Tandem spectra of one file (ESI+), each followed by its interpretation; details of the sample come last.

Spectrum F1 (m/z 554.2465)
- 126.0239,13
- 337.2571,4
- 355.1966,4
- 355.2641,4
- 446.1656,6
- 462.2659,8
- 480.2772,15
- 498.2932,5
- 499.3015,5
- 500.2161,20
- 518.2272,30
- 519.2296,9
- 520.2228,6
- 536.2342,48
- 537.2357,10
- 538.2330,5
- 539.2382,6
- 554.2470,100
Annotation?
C27H34FN7O3P+ fits the precursor and fragments; [M+H]+ of C27H33FN7O3P. Structure not assigned. RT 303 s.
Annotated peaks: 520.2228 C26H31N7O3P+ (loss of CH3F); 554.2470 C27H34FN7O3P+ (precursor)

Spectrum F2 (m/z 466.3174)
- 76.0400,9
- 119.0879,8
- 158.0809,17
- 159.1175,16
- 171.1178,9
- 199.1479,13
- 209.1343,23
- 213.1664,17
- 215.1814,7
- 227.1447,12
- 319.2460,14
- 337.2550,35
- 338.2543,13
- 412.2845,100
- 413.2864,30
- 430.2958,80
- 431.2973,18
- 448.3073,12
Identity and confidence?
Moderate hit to glycocholic acid, CC12CCC(O)CC1CC(O)C1C2CC(O)C2(C)C(C(C)CCC(=O)NCC(=O)O)CCC12; C26H43NO6 as [M+H]+. The formula is firmer than the structure. RT 369 s.
Annotated peaks: 159.1175 C12H15+; 171.1178 C13H15+; 209.1343 C16H17+; 213.1664 C16H21+; 215.1814 C16H23+; 227.1447 C16H19O+; 337.2550 C24H33O+; 338.2543 C16H36NO6+; 430.2958 C26H40NO4+ (loss of 2 H2O); 448.3073 C26H42NO5+ (loss of H2O)

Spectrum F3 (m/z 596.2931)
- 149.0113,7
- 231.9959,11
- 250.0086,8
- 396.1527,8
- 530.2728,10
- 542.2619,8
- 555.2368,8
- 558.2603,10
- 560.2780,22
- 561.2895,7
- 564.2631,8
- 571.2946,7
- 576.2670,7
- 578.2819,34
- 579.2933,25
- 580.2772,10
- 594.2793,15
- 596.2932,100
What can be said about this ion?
Formula only (level 4): C30H39FN7O3P, [M+H]+. RT 367 s.
Annotated peaks: 250.0086 C11H6FNO3P+; 580.2772 C30H38FN6O3P+•; 596.2932 C30H40FN7O3P+ (precursor)

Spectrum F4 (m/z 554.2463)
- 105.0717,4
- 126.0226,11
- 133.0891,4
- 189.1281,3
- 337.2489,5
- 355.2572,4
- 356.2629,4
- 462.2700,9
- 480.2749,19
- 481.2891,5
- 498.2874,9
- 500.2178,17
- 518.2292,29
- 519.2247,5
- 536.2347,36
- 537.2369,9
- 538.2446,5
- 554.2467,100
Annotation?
Ion C27H34FN7O3P+; neutral C27H33FN7O3P, RDBE 15; structure open. RT 301 s.
Annotated peaks: 355.2572 C23H32FN2+; 554.2467 C27H34FN7O3P+ (precursor)

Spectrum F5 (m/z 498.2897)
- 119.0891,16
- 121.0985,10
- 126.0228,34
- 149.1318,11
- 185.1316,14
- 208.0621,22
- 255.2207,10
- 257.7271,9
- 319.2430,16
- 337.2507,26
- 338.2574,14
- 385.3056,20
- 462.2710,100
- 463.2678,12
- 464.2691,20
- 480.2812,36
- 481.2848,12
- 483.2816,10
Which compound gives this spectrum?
Ion formula C26H44NO6S+; adduct and structure open. Class: Steroids and steroid derivatives. (p = 1.00). RT 371 s.
Annotated peaks: 119.0891 C6H15S+; 126.0228 C2H8NO3S+; 208.0621 C10H10NO4+; 319.2430 C24H31+; 338.2574 C16H36NO6+; 462.2710 C26H40NO4S+ (loss of 2 H2O); 480.2812 C26H42NO5S+ (loss of H2O)

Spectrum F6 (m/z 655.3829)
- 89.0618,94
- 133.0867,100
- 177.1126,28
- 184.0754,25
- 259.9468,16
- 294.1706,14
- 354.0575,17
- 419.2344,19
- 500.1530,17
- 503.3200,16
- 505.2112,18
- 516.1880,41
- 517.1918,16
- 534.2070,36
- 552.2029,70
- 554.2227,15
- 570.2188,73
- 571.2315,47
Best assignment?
Unknown. RT 308 s.

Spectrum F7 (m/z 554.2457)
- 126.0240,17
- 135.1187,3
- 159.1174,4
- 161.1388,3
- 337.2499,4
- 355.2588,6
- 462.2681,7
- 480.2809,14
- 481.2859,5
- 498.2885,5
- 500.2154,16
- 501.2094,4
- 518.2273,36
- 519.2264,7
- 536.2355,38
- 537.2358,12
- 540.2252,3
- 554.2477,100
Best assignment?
Best formula C26H32FN9O2S as [M+H]+; not identified further. RT 302 s.
Annotated peaks: 126.0240 C5H3FN2O+•; 135.1187 C7H16FO+; 159.1174 C12H15+; 462.2681 C25H31FN8+•; 480.2809 C25H33FN8O+•; 518.2273 C26H29FN9S+ (loss of 2 H2O); 536.2355 C26H31FN9OS+ (loss of H2O); 554.2477 C26H33FN9O2S+ (precursor)

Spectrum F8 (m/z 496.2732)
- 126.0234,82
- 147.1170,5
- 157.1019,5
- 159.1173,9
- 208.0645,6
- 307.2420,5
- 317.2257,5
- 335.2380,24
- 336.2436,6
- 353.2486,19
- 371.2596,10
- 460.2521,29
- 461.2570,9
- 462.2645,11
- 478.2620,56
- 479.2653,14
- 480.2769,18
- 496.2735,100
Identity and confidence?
Likely formula C26H41NO6S ([M+H]+, ion C26H42NO6S+). (p = 0.92). RT 321 s.
Annotated peaks: 126.0234 C2H8NO3S+; 147.1170 C11H15+; 157.1019 C12H13+; 159.1173 C12H15+; 208.0645 C7H14NO4S+; 307.2420 C23H31+; 335.2380 C24H31O+; 353.2486 C24H33O2+; 371.2596 C24H35O3+; 460.2521 C26H38NO4S+ (loss of 2 H2O); 496.2735 C26H42NO6S+ (precursor)
Ranked candidates for C26H41NO6S [M+H]+: 10% CC(CCC(=O)NCCS(=O)(=O)O)C1CCC2C3CCC4CC(=O)CCC4(C)C3=CC(O)C12C (in silico); 4% CC(CCC(=O)NCCS(=O)(=O)O)C1CCC2C3C(=O)C=C4CC(O)CCC4(C)C3CCC12C (in silico); 4% CC(CCC(=O)NCCS(=O)(=O)O)C1CCC2C3=C(C(=O)CC21C)C1(C)CCC(O)CC1CC3 (in silico); 82% not listed

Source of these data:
Species: Mus musculus
Instrument: maXis 4G
Preparation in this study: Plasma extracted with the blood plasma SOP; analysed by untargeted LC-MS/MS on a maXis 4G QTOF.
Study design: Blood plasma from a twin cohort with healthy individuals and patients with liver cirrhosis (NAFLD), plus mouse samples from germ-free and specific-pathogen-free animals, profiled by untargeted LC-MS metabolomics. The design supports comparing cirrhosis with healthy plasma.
Sample: group: germ-free mouse
Project: Nobel twin study blood plasma
